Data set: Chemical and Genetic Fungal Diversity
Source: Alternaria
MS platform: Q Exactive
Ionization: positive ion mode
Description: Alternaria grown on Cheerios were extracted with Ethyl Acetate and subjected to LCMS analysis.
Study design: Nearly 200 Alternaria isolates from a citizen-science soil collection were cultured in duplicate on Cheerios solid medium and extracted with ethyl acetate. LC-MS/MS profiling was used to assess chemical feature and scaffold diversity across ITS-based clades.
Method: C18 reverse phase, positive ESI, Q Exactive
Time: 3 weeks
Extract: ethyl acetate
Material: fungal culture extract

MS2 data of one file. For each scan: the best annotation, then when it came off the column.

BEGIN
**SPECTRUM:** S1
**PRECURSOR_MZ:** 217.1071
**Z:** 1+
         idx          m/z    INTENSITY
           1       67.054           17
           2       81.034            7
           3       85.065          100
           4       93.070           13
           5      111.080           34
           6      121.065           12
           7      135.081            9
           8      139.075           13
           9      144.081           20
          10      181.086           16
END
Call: Ion formula C10H17O5+; adduct and structure open. tR 1.4 min.
Fragment ions: 181.086 C10H13O3+; 139.075 C8H11O2+; 135.081 C9H11O+; 121.065 C8H9O+; 111.080 C7H11O+; 93.070 C7H9+; 85.065 C5H9O+; 81.034 C5H5O+; 67.054 C5H7+

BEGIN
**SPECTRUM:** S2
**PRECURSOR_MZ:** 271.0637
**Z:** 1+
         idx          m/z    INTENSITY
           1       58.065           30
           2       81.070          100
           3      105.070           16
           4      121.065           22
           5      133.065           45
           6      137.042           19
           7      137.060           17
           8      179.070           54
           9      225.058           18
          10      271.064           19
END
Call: Ion formula C12H15O5S+; adduct and structure open. tR 2.4 min.
Fragment ions: 271.064 precursor; 225.058 C11H13O3S+; 179.070 C10H11O3+; 137.060 C8H9O2+; 137.042 C8H9S+; 133.065 C9H9O+; 121.065 C8H9O+; 105.070 C8H9+; 81.070 C6H9+

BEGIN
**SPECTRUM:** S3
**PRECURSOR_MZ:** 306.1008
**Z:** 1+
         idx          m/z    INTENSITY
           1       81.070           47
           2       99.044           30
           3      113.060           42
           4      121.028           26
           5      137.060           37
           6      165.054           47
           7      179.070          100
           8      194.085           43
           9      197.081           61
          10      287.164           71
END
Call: Ion formula C12H20NO6S+; adduct and structure open. tR 2.3 min.
Fragment ions: 197.081 C10H13O4+; 194.085 C7H16NO3S+; 179.070 C10H11O3+; 165.054 C9H9O3+; 137.060 C8H9O2+; 121.028 C7H5O2+; 113.060 C6H9O2+; 99.044 C5H7O2+; 81.070 C6H9+

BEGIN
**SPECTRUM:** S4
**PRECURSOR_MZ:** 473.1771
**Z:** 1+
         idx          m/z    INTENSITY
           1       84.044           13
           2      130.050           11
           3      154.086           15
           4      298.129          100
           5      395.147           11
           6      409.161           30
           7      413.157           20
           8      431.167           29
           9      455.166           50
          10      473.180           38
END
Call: Tentative composition C20H29N2O11+. tR 2.6 min.
Fragment ions: 473.180 precursor; 455.166 C20H27N2O10+; 431.167 C18H27N2O10+; 413.157 C18H25N2O9+; 409.161 C19H25N2O8+; 395.147 C18H23N2O8+; 298.129 C14H20NO6+; 154.086 C8H12NO2+; 130.050 C5H8NO3+; 84.044 C4H6NO+

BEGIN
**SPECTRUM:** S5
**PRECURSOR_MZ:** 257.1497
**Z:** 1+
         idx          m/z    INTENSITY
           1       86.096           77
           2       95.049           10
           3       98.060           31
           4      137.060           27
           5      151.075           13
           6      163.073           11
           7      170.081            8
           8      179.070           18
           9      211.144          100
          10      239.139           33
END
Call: C12H21N2O4+; most likely C12H20N2O4 as [M+H]+. No structure assigned. Class: Carboxylic acids and derivatives. tR 2.4 min.
Fragment ions: 239.139 C12H19N2O3+; 211.144 C11H19N2O2+; 179.070 C10H11O3+; 170.081 C8H12NO3+; 151.075 C9H11O2+; 137.060 C8H9O2+; 98.060 C5H8NO+; 95.049 C6H7O+; 86.096 C5H12N+

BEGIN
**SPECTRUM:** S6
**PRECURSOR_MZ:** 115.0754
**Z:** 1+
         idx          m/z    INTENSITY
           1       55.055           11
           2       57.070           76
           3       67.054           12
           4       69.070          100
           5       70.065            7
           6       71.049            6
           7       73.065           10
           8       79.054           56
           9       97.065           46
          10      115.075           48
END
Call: Ion formula C6H11O2+; adduct and structure open. tR 2.5 min.
Fragment ions: 115.075 precursor; 97.065 C6H9O+; 79.054 C6H7+; 73.065 C4H9O+; 71.049 C4H7O+; 69.070 C5H9+; 67.054 C5H7+; 57.070 C4H9+; 55.055 C4H7+

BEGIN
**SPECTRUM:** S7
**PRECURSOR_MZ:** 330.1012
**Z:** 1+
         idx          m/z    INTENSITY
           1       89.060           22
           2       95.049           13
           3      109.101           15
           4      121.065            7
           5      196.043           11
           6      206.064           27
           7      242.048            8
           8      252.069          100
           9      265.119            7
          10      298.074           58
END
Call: C14H20NO6S+; most likely C14H19NO6S as [M+H]+. No structure assigned. tR 1.4 min.
Fragment ions: 298.074 C13H16NO5S+; 252.069 C12H14NO3S+; 242.048 C10H12NO4S+; 206.064 C11H12NOS+; 196.043 C9H10NO2S+; 121.065 C8H9O+; 109.101 C8H13+; 95.049 C6H7O+; 89.060 C4H9O2+

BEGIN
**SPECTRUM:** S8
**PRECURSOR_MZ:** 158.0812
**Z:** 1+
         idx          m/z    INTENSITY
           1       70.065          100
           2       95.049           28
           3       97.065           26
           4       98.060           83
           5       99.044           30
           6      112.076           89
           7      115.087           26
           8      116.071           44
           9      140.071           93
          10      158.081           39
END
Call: C7H12NO3+; most likely C7H11NO3 as [M+H]+. No structure assigned. tR 0.5 min.
Chance of each structure for C7H11NO3 [M+H]+: N-acetylproline, CC(=O)N1CCCC1C(=O)O, p=6%; 2-acetamidopent-2-enoic acid, CCC=C(NC(C)=O)C(=O)O, p=4%; not listed, p=90%
Fragment ions: 158.081 precursor; 140.071 C7H10NO2+; 116.071 C5H10NO2+; 112.076 C6H10NO+; 99.044 C5H7O2+; 98.060 C5H8NO+; 97.065 C6H9O+; 95.049 C6H7O+; 70.065 C4H8N+

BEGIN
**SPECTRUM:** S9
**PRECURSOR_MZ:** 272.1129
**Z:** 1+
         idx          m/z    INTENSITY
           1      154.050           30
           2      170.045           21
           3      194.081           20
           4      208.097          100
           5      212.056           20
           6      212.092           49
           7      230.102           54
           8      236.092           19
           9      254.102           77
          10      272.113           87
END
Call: C12H18NO6+; most likely C12H17NO6 as [M+H]+. No structure assigned. tR 2.0 min.
Fragment ions: 272.113 precursor; 254.102 C12H16NO5+; 236.092 C12H14NO4+; 230.102 C10H16NO5+; 212.092 C10H14NO4+; 212.056 C9H10NO5+; 208.097 C11H14NO3+; 194.081 C10H12NO3+; 170.045 C7H8NO4+; 154.050 C7H8NO3+

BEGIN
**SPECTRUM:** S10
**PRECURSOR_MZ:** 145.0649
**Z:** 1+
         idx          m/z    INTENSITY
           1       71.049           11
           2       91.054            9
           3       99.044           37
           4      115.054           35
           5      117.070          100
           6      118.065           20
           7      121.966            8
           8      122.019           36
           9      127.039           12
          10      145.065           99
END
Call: Ion formula C10H9O+; adduct and structure open. tR 1.3 min.
Fragment ions: 145.065 precursor; 117.070 C9H9+; 115.054 C9H7+; 91.054 C7H7+

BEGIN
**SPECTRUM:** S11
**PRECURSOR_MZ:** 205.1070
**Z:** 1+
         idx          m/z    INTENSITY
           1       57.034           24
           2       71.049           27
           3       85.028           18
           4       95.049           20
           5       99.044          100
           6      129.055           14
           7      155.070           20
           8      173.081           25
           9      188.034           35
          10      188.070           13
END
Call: Ion formula C9H17O5+; adduct and structure open. tR 0.6 min.
Fragment ions: 173.081 C8H13O4+; 155.070 C8H11O3+; 129.055 C6H9O3+; 99.044 C5H7O2+; 95.049 C6H7O+; 85.028 C4H5O2+; 71.049 C4H7O+; 57.034 C3H5O+

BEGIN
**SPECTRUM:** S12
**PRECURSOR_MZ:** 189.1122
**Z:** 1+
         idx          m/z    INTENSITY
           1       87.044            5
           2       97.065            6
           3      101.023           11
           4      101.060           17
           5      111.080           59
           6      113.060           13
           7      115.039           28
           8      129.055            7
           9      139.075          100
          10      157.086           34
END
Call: Ion formula C9H17O4+; adduct and structure open. tR 2.3 min.
Fragment ions: 157.086 C8H13O3+; 139.075 C8H11O2+; 129.055 C6H9O3+; 115.039 C5H7O3+; 113.060 C6H9O2+; 111.080 C7H11O+; 101.060 C5H9O2+; 101.023 C4H5O3+; 97.065 C6H9O+; 87.044 C4H7O2+

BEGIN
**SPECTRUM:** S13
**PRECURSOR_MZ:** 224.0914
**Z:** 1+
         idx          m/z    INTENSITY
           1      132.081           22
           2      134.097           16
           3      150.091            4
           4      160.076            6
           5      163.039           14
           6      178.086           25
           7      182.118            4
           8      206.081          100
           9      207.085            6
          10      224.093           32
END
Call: C11H14NO4+; most likely C11H13NO4 as [M+H]+. No structure assigned. tR 2.7 min.
Fragment ions: 224.093 precursor; 206.081 C11H12NO3+; 178.086 C10H12NO2+; 163.039 C9H7O3+; 160.076 C10H10NO+; 150.091 C9H12NO+; 134.097 C9H12N+; 132.081 C9H10N+

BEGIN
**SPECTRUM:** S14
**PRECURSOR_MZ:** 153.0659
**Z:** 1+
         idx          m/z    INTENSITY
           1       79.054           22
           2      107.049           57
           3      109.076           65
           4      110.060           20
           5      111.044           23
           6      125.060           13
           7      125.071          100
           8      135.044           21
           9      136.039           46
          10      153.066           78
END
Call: C7H9N2O2+; most likely C7H8N2O2 as [M+H]+. No structure assigned. tR 0.6 min.
Fragment ions: 153.066 precursor; 136.039 C7H6NO2+; 125.071 C6H9N2O+; 111.044 C6H7O2+; 110.060 C6H8NO+; 109.076 C6H9N2+; 79.054 C6H7+

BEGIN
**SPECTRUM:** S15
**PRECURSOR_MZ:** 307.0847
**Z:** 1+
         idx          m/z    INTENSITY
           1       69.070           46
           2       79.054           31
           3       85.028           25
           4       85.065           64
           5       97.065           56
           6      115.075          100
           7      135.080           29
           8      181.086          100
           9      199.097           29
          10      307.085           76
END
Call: Tentative composition C12H19O7S+. Another ion of the same compound would help confirm this. tR 1.1 min.
Fragment ions: 307.085 precursor; 199.097 C10H15O4+; 181.086 C10H13O3+; 135.080 C9H11O+; 115.075 C6H11O2+; 97.065 C6H9O+; 85.065 C5H9O+; 85.028 C4H5O2+; 79.054 C6H7+; 69.070 C5H9+

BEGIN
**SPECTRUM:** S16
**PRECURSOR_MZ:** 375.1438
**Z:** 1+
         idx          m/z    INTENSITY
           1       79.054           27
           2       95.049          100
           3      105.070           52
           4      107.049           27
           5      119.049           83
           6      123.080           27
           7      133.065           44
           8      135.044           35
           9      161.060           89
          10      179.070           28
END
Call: Tentative composition C20H23O7+. tR 2.2 min.
Fragment ions: 179.070 C10H11O3+; 161.060 C10H9O2+; 135.044 C8H7O2+; 133.065 C9H9O+; 123.080 C8H11O+; 119.049 C8H7O+; 107.049 C7H7O+; 105.070 C8H9+; 95.049 C6H7O+; 79.054 C6H7+

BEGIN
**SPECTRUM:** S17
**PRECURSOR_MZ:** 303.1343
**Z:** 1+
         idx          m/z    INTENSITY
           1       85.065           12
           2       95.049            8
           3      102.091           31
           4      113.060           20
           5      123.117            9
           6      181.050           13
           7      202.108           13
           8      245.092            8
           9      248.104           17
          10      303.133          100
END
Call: Tentative composition C16H19N2O4+. tR 0.5 min.
Fragment ions: 303.133 precursor; 248.104 C14H16O4+•; 245.092 C13H13N2O3+; 181.050 C9H9O4+; 123.117 C9H15+; 113.060 C6H9O2+; 102.091 C5H12NO+; 95.049 C6H7O+; 85.065 C5H9O+

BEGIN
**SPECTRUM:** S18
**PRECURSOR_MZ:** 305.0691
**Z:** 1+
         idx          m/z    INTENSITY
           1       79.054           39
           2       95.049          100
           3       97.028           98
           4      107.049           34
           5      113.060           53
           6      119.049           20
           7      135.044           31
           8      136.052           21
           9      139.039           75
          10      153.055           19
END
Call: C12H17O7S+; most likely C12H16O7S as [M+H]+. No structure assigned. Another ion of the same compound would help confirm this. tR 0.7 min.
Fragment ions: 153.055 C8H9O3+; 139.039 C7H7O3+; 136.052 C8H8O2+•; 135.044 C8H7O2+; 119.049 C8H7O+; 113.060 C6H9O2+; 107.049 C7H7O+; 97.028 C5H5O2+; 95.049 C6H7O+; 79.054 C6H7+

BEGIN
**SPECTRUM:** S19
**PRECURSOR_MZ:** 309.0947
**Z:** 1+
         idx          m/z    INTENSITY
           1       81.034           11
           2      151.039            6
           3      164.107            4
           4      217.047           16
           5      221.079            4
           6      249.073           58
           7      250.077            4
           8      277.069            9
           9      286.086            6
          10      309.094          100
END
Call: C13H18NaO7+; most likely C13H18O7 as [M+Na]+. No structure assigned. tR 2.6 min.
Fragment ions: 309.094 precursor; 277.069 C12H14NaO6+; 249.073 C11H14NaO5+; 221.079 C10H14NaO4+; 217.047 C10H10NaO4+; 151.039 C8H7O3+; 81.034 C5H5O+

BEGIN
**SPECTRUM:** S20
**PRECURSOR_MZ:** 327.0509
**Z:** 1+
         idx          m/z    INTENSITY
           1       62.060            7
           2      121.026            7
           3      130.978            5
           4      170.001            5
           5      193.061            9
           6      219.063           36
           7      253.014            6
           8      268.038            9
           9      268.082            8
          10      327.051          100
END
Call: C12H16NaO7S+; most likely C12H16O7S as [M+Na]+. No structure assigned. tR 0.8 min.
Fragment ions: 327.051 precursor; 268.038 C10H13NaO5S+•; 253.014 C9H10NaO5S+; 219.063 C10H12NaO4+; 130.978 C2H4NaO3S+; 121.026 C5H6NaO2+

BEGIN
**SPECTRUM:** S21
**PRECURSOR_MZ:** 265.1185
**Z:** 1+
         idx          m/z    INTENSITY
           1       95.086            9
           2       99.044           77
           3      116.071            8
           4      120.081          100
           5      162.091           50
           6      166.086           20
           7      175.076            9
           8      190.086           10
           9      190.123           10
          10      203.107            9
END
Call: C13H17N2O4+; most likely C13H16N2O4 as [M+H]+. No structure assigned. Class: Carboxylic acids and derivatives. tR 2.5 min.
Chance of each structure for C13H16N2O4 [M+H]+: 2-[[(2S)-2-acetamido-3-phenylpropanoyl]amino]acetic acid, CC(=O)NC(Cc1ccccc1)C(=O)NCC(=O)O, p=19%; 2-[(2-acetamidoacetyl)amino]-3-phenylpropanoic acid, CC(=O)NCC(=O)NC(Cc1ccccc1)C(=O)O, p=6%; not listed, p=75%
Fragment ions: 190.123 C12H16NO+; 190.086 C11H12NO2+; 175.076 C11H11O2+; 166.086 C9H12NO2+; 162.091 C10H12NO+; 120.081 C8H10N+; 116.071 C5H10NO2+; 99.044 C5H7O2+; 95.086 C7H11+

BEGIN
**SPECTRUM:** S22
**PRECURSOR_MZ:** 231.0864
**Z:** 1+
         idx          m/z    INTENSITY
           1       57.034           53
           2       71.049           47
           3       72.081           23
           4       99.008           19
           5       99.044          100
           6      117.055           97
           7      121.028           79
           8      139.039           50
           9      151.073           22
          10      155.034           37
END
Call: Ion formula C10H15O6+; adduct and structure open. tR 1.4 min.
Fragment ions: 155.034 C7H7O4+; 139.039 C7H7O3+; 121.028 C7H5O2+; 117.055 C5H9O3+; 99.044 C5H7O2+; 99.008 C4H3O3+; 71.049 C4H7O+; 57.034 C3H5O+

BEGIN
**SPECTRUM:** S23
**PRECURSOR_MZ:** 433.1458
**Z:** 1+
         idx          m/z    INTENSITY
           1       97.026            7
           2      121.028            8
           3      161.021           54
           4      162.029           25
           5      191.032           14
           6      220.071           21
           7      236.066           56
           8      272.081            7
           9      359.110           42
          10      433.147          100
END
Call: C20H26NaO9+; most likely C20H26O9 as [M+Na]+. No structure assigned. tR 2.3 min.
Fragment ions: 433.147 precursor; 359.110 C17H20NaO7+; 236.066 C10H13NaO5+•; 220.071 C10H13NaO4+•; 191.032 C8H8NaO4+; 162.029 C7H7NaO3+•; 161.021 C7H6NaO3+; 121.028 C7H5O2+; 97.026 C3H6NaO2+

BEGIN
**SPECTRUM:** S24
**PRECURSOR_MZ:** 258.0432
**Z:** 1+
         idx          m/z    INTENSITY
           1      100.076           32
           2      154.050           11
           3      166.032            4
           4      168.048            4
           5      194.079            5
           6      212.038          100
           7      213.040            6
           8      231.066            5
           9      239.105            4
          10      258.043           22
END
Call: Tentative composition C10H12NO5S+. tR 0.7 min.
Fragment ions: 258.043 precursor; 212.038 C9H10NO3S+; 166.032 C8H8NOS+; 154.050 C7H8NO3+

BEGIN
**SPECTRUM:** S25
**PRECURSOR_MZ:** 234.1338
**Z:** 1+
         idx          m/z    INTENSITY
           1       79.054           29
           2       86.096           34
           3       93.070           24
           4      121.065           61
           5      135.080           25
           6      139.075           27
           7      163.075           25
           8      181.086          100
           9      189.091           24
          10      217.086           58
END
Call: Ion formula C10H20NO5+; adduct and structure open. tR 0.4 min.
Fragment ions: 181.086 C10H13O3+; 163.075 C10H11O2+; 139.075 C8H11O2+; 135.080 C9H11O+; 121.065 C8H9O+; 93.070 C7H9+; 79.054 C6H7+

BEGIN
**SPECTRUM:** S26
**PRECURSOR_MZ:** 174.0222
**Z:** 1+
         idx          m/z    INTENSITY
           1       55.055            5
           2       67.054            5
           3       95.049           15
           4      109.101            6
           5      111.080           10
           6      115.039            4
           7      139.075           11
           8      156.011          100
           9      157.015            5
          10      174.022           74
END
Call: C6H8NO3S+; most likely C6H7NO3S as [M+H]+. No structure assigned. tR 0.6 min.
Fragment ions: 174.022 precursor; 156.011 C6H6NO2S+; 95.049 C6H7O+; 67.054 C5H7+; 55.055 C4H7+

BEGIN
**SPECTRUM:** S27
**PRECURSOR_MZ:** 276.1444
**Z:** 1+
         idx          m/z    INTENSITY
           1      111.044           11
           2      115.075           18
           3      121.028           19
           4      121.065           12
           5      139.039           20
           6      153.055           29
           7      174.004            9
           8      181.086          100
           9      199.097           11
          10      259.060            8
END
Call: C12H22NO6+; most likely C12H18O6 as [M+NH4]+. No structure assigned. tR 2.6 min.
Fragment ions: 199.097 C10H15O4+; 181.086 C10H13O3+; 139.039 C7H7O3+; 121.065 C8H9O+; 121.028 C7H5O2+; 115.075 C6H11O2+; 111.044 C6H7O2+

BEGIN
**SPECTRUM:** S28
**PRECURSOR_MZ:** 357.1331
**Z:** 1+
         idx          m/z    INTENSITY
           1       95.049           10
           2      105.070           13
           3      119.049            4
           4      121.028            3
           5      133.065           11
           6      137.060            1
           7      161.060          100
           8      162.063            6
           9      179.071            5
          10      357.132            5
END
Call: Ion formula C20H21O6+; adduct and structure open. tR 2.2 min.
Fragment ions: 357.132 precursor; 179.071 C10H11O3+; 161.060 C10H9O2+; 133.065 C9H9O+; 119.049 C8H7O+; 105.070 C8H9+; 95.049 C6H7O+

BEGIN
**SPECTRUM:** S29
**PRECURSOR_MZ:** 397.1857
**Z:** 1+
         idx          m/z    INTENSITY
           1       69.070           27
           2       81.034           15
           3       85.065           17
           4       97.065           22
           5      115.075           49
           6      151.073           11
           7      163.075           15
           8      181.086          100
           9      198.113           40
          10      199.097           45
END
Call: Ion formula C20H29O8+; adduct and structure open. tR 2.5 min.
Fragment ions: 199.097 C10H15O4+; 181.086 C10H13O3+; 163.075 C10H11O2+; 115.075 C6H11O2+; 97.065 C6H9O+; 85.065 C5H9O+; 81.034 C5H5O+; 69.070 C5H9+

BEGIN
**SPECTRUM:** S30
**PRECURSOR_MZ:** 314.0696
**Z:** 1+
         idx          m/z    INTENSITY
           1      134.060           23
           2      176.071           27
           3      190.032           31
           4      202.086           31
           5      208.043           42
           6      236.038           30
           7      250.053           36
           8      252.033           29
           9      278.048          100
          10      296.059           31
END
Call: C13H16NO6S+; most likely C13H15NO6S as [M+H]+. No structure assigned. tR 2.3 min.
Fragment ions: 296.059 C13H14NO5S+; 278.048 C13H12NO4S+; 252.033 C11H10NO4S+; 250.053 C12H12NO3S+; 236.038 C11H10NO3S+; 208.043 C10H10NO2S+; 202.086 C12H12NO2+; 190.032 C10H8NOS+; 176.071 C10H10NO2+; 134.060 C8H8NO+

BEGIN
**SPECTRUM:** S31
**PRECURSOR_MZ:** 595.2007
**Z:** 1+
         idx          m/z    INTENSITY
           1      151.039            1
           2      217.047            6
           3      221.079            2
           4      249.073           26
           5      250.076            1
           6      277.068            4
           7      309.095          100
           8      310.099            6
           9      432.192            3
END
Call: Ion formula C26H36NaO14+; adduct and structure open. tR 2.7 min.
Fragment ions: 309.095 C13H18NaO7+; 249.073 C11H14NaO5+; 217.047 C10H10NaO4+
